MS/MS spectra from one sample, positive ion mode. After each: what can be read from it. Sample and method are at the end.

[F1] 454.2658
strong (>30%): 215.1394 [C10H19N2O3+] 454.2652 [C21H36N5O6+ (precursor)]
medium (5-30%): 129.1021 [C6H13N2O+] 155.0805 [C7H11N2O2+] 187.1086 [C8H15N2O3+] 216.1429 240.1332 [C11H18N3O3+] 244.1263
weak (<5%): 110.0706 [C5H8N3+] 115.0868 [C5H11N2O+] 127.0865 [C6H11N2O+] 130.1031 139.0883 141.1012 [C7H13N2O+] 214.1189 [C9H16N3O3+] 272.1618 301.1556 309.1898 [C15H25N4O3+] 337.1842 [C16H25N4O4+] 423.8595 436.2579 [C21H34N5O5+] 452.6929
Interpretation: C21H36N5O6+; most likely C21H35N5O6 as [M+H]+. No structure assigned. Likely class: Polypeptides. Eluted at 1.0 min.
Possible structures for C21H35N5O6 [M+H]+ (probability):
22% CC(C)C(NC(=O)C1CCCN1C(=O)C(CCCCN)NC(=O)C1CCC(=O)N1)C(=O)O (in silico)
78% other

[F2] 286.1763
strong (>30%): 127.0864 [C6H11N2O+] 155.0808 [C7H11N2O2+] 229.1542 [C11H21N2O3+] 286.1755 [C13H24N3O4+ (precursor)]
medium (5-30%): 110.0691 [C5H8N3+] 120.0782 129.1016 [C6H13N2O+] 146.0585 [C9H8NO+] 147.0643 [C6H11O4+] 156.0842 173.0922 [C7H13N2O3+] 188.0801 [C10H10N3O+] 189.0731 190.0997 213.0859 [C9H13N2O4+] 219.0869 230.1546 240.1700 [C12H22N3O2+] 242.1013 265.1435 268.1667 [C13H22N3O3+] 269.1514 [C13H21N2O4+]
Interpretation: Best ion formula, uncertain: C13H24N3O4+. Eluted at 1.2 min.

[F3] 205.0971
strong (>30%): 103.0537 [C8H7+] 120.0807 [C8H10N+] 177.1004 [C10H13N2O+] 205.0965 [C11H13N2O2+ (precursor)]
medium (5-30%): 91.0553 [C7H7+] 114.0432 117.0585 121.0854 129.1008 130.0648 [C9H8N+] 131.0473 [C9H7O+] 131.0713 132.0468 132.0797 [C9H10N+] 144.0765 148.0746 [C9H10NO+] 150.0837 160.0752 [C10H10NO+] 161.0435 178.1019 186.9519 188.0699 [C11H10NO2+]
Interpretation: C11H13N2O2+; most likely C11H12N2O2 as [M+H]+. No structure assigned. Eluted at 1.8 min.
Possible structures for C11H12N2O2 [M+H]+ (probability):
42% O=C1CNC(=O)C(Cc2ccccc2)N1
3% 5-benzyl-1,3-diazinane-4,6-dione, O=C1NCNC(=O)C1Cc1ccccc1
55% other

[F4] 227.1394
strong (>30%): 181.0969 [C9H13N2O2+] 227.1389 [C11H19N2O3+ (precursor)]
medium (5-30%): 125.0708 [C6H9N2O+] 153.1013 [C8H13N2O+] 170.0680 199.1452 [C10H19N2O2+]
weak (<5%): 114.0564 [C5H8NO2+] 114.0915 [C6H12NO+] 124.1097 126.0671 136.1131 [C9H14N+] 137.1152 143.0803 [C6H11N2O2+] 151.0484 153.0645 [C7H9N2O2+] 153.1367 [C9H17N2+] 169.0578 171.1466 181.1323 [C10H17N2O+] 182.1020 183.1458 210.1131
Interpretation: C11H19N2O3+; most likely C11H18N2O3 as [M+H]+. No structure assigned. Likely class: Carboxylic acids and derivatives. Eluted at 2.4 min.

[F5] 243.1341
strong (>30%): 132.1024 [C6H14NO2+] 197.1282 [C10H17N2O2+] 243.1335 [C11H19N2O4+ (precursor)]
medium (5-30%): 198.1319 225.1217 [C11H17N2O3+]
weak (<5%): 129.0652 [C5H9N2O2+] 141.0665 [C6H9N2O2+] 189.1298 226.1270 241.1541
Interpretation: Ion formula C11H19N2O4+; adduct and structure open. Likely class: Carboxylic acids and derivatives. Eluted at 2.9 min.

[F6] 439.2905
strong (>30%): 183.1494 [C10H19N2O+] 211.1439 [C11H19N2O2+] 229.1530 [C11H21N2O3+] 326.2054 [C16H28N3O4+] 439.2882 [C22H39N4O5+ (precursor)]
medium (5-30%): 98.0599 [C5H8NO+] 126.0537 [C6H8NO2+] 147.0761 [C5H11N2O3+] 167.1172 [C9H15N2O+] 230.1549 245.1295 252.0609 327.2123 [C18H31O5+] 339.6574 365.1349 367.1547 396.8313 429.5193 432.1796 433.6745 437.6914
weak (<5%): 181.0968 [C9H13N2O2+]
Interpretation: C22H39N4O5+; most likely C22H38N4O5 as [M+H]+. No structure assigned. Likely class: Polypeptides. Eluted at 3.9 min.
Possible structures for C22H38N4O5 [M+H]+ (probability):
9% CC(C)CC(N)C(=O)N1CCCC1C(=O)N1CCCC1C(=O)NC(CC(C)C)C(=O)O
7% CCC(C)C(N)C(=O)N1CCCC1C(=O)N1CCCC1C(=O)NC(CC(C)C)C(=O)O (in silico)
4% CCC(C)C(NC(=O)C1CCCN1C(=O)C1CCCN1C(=O)C(N)CC(C)C)C(=O)O (in silico)
4% CCC(C)C(N)C(=O)N1CCCC1C(=O)N1CCCC1C(=O)NC(C(=O)O)C(C)CC (in silico)
76% other

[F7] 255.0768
strong (>30%): 181.0754 [C12H9N2+] 209.0708 [C13H9N2O+] 227.0804 [C13H11N2O2+] 237.0673 [C14H9N2O2+] 255.0762 [C14H11N2O3+ (precursor)]
medium (5-30%): 117.0881 154.0647 [C11H8N+] 155.9896 159.0720 169.0921 177.0085 180.0719 180.9971 182.0579 [C12H8NO+] 182.0793 185.0275 192.0640 197.0662 199.1306 203.1187 210.0768 238.0664
Interpretation: C14H11N2O3+; most likely C14H10N2O3 as [M+H]+. No structure assigned. Eluted at 6.0 min.
Possible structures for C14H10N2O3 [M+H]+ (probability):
9% 9H-Pyrido(3,4-b)indole-3-carboxylic acid, 1-acetyl-, CC(=O)c1nc(C(=O)O)cc2c1[nH]c1ccccc12
8% O=C(O)c1cc2c([nH]c3ccccc32)c(C=CO)n1 (in silico)
83% other

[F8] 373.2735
strong (>30%): 355.2618 [C24H35O2+] 373.2731 [C24H37O3+ (precursor)]
medium (5-30%): 109.0998 [C8H13+] 133.0989 145.1013 [C11H13+] 159.1167 [C12H15+] 169.0990 [C13H13+] 173.1324 [C13H17+] 177.0881 199.1470 [C15H19+] 200.1544 209.1314 213.1624 [C16H21+] 227.1793 [C17H23+] 239.1813 [C18H23+] 241.1976 254.2041 255.2087 [C19H27+] 287.1992 [C19H27O2+] 337.2477 356.2657 357.2707
Interpretation: Best ion formula, uncertain: C24H37O3+. Likely class: Steroids and steroid derivatives. Eluted at 7.1 min.

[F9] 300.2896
strong (>30%): 282.2784 [C18H36NO+] 300.2888 [C18H38NO2+ (precursor)]
medium (5-30%): 95.0841 [C7H11+] 100.0754 [C5H10NO+] 100.0951 118.0851 [C5H12NO2+] 131.0026 156.1487 165.8982 165.9751 167.1412 181.1068 238.0831 240.1573 240.2714 252.1559 257.2477 [C16H33O2+] 265.2179 283.0385 283.2816 284.2989 298.2234
Interpretation: C18H38NO2+; most likely C18H37NO2 as [M+H]+. No structure assigned. Eluted at 8.3 min.

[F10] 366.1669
strong (>30%): 199.1800 [C11H23N2O+]
medium (5-30%): 130.1574 [C8H20N+] 143.1167 [C7H15N2O+] 194.0075 200.1815 237.0156 [C10H9N2OS2+] 366.1617 [C18H28N3OS2+ (precursor)]
weak (<5%): 109.0728 136.0086 146.8561 149.0128 157.1003 165.9759 167.9902 196.0011 209.0124 229.9429 238.0164 246.9845 326.1438 327.2313 350.3149
Interpretation: C18H28N3OS2+; most likely C18H27N3OS2 as [M+H]+. No structure assigned. Likely class: Benzothiazoles. Eluted at 9.5 min.

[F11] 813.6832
strong (>30%): 184.0726 [C5H15NO4P+]
medium (5-30%): 109.1040 185.0821 478.7893 633.1846 644.8495 813.6823 [C47H94N2O6P+ (precursor)]
weak (<5%): 125.0003 [C2H6O4P+] 133.0609 [C4H9N2O3+] 333.0011 463.2406 487.5911 526.9432 574.1138 614.9177 658.6282 705.8418 743.9412 753.3616 756.0242 810.4150 812.1553
Interpretation: Lipid: SM 42:2;O2 (C47H93N2O6P, [M+H]+). Eluted at 10.3 min.

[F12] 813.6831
strong (>30%): 184.0739 813.6836 [C47H94N2O6P+ (precursor)]
medium (5-30%): 162.0503 185.0737 361.0871 475.3250 [C24H48N2O5P+] 566.9692
weak (<5%): 104.1110 124.9999 [C2H6O4P+] 175.9564 186.0812 278.2912 322.2665 452.7507 511.3315 513.2369 591.8545 593.2400 620.6857 627.6017 638.9000 795.6900
Interpretation: Fragments are those of a sphingomyelin. Mass fits SM 42:2;O2, C47H93N2O6P, as [M+H]+. Eluted at 10.9 min.

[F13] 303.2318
strong (>30%): 303.2318 [C20H31O2+ (precursor)]
medium (5-30%): 91.0567 105.0695 [C8H9+] 107.0861 [C8H11+] 119.0843 [C9H11+] 121.1019 [C9H13+] 131.0861 [C10H11+] 133.1010 [C10H13+] 145.1003 [C11H13+] 147.1177 [C11H15+] 149.1330 [C11H17+] 159.1152 [C12H15+] 161.1312 [C12H17+] 163.1118 [C11H15O+] 171.1169 [C13H15+] 175.1495 [C13H19+] 179.1057 [C11H15O2+] 219.1366 [C14H19O2+] 221.1544 [C14H21O2+] 247.1690 [C16H23O2+] 267.2121 [C20H27+] 285.2227 [C20H29O+]
Interpretation: Ion formula C20H31O2+; adduct and structure open. Eluted at 11.1 min.

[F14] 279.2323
strong (>30%): 109.0991 [C8H13+] 279.2312 [C18H31O2+ (precursor)]
medium (5-30%): 95.0851 [C7H11+] 96.0862 110.1071 117.0688 [C9H9+] 121.1006 [C9H13+] 123.1174 [C9H15+] 127.0759 [C7H11O2+] 131.0870 [C10H11+] 135.1201 161.1315 [C12H17+] 163.1479 [C12H19+] 165.1635 [C12H21+] 173.1315 177.1642 [C13H21+] 179.1456 195.1410 223.1747 224.1685 237.1858 [C15H25O2+] 243.2087 [C18H27+]
Interpretation: Ion formula C18H31O2+; adduct and structure open. Eluted at 11.2 min.

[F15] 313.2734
strong (>30%): 281.2462 [C18H33O2+] 299.2580 [C18H35O3+]
medium (5-30%): 95.0875 109.1026 [C8H13+] 113.0951 [C7H13O+] 133.1011 [C10H13+] 135.1174 [C10H15+] 161.1295 163.1480 [C12H19+] 175.1490 181.1547 193.1547 245.2250 [C18H29+] 253.2534 [C17H33O+] 263.2385 [C18H31O+] 264.2413 282.2526 300.2614 313.2742 [C19H37O3+ (precursor)]
weak (<5%): 111.1193 125.0986 147.1180 [C11H15+]
Interpretation: C19H37O3+; most likely C19H36O3 as [M+H]+. No structure assigned. Likely class: Fatty Acyls. Eluted at 12.2 min.
Possible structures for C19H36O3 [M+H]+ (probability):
44% Methyl 10-oxooctadecanoate, CCCCCCCCC(=O)CCCCCCCCC(=O)OC
56% other

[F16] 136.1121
strong (>30%): 121.0883 136.1119 [C9H14N+ (precursor)]
medium (5-30%): 91.0545 [C7H7+] 107.0825 115.0556 120.0812 [C8H10N+] 134.0968
weak (<5%): 104.0501 106.0676 115.9625 122.0805
Interpretation: Ion formula C9H14N+; adduct and structure open. Likely class: Pyridines and derivatives. Eluted at 12.4 min.

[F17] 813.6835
strong (>30%): 184.0735
medium (5-30%): 185.0777 813.6820 [C47H94N2O6P+ (precursor)]
weak (<5%): 125.0006 [C2H6O4P+] 150.1286 [C10H16N+] 186.0753 421.3397
Interpretation: SM 42:2;O2, C47H93N2O6P, [M+H]+; sphingomyelin by its class-specific fragments. Eluted at 13.1 min.

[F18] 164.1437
strong (>30%): 135.1041 164.1431 [C11H18N+ (precursor)]
medium (5-30%): 120.0807 [C8H10N+] 134.0962 [C9H12N+] 148.1137 149.1194
weak (<5%): 105.0717 107.0846 108.0733 115.0528 118.0680 121.0874 122.1025 132.0802 136.1078 137.1134 138.0963 146.0986 147.0804 147.0981 150.1215 162.1255
Interpretation: C11H18N+; most likely C11H17N as [M+H]+. No structure assigned. Eluted at 14.5 min.

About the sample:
Organism or sample type: Streptococcus gordonii
Acquired on: maXis
Material: biofilm extract
Data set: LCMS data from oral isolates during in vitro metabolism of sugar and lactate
Keywords: oral bacteria
Repository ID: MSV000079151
